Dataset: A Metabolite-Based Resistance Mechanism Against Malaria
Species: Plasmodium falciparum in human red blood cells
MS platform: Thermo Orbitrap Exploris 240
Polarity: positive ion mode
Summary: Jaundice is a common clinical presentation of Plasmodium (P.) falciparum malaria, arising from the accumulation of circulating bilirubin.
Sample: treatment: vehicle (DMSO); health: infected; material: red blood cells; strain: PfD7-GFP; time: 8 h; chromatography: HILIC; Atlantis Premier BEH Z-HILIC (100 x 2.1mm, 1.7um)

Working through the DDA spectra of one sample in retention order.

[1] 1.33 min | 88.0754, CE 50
43.018 22 C2H3O+ (C2H7N lost)
70.065 60 C4H8N+ (H2O lost)
84.900 7
88.076 100 precursor
Call: Composition C4H10NO+; not identified further. May be an in-source fragment. Estimated probability 1.00.

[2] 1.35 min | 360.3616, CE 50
58.065 22 C3H8N+
91.054 100 C7H7+
102.091 22
232.825 18
318.929 18
360.362 54 precursor
Call: Composition C25H46N+; not identified further. Estimated probability 1.00.

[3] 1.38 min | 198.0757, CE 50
73.086 26
92.050 37 C6H6N+
138.055 54 C7H8NO2+ (C2H4O2 lost)
152.071 100 C8H10NO2+ (CH2O2 lost)
Call: Composition C9H12NO4+; not identified further. Estimated probability 1.00.

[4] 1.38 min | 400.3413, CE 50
60.081 7 C3H10N+
85.028 100 C4H5O2+
309.228 4
400.342 12 precursor
Call: Composition C23H46NO4+; not identified further. Class: Fatty Acyls. Estimated probability 0.97.

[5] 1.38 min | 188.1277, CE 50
47.928 46
55.054 100 C4H7+
69.045 52
84.010 44
95.065 50
97.101 61 C7H13+ (C2H5NO3 lost)
125.095 63 C8H13O+ (CH5NO2 lost)
154.805 52
170.117 94 C9H16NO2+ (H2O lost)
Call: Composition C9H18NO3+; not identified further. Estimated probability 0.98.
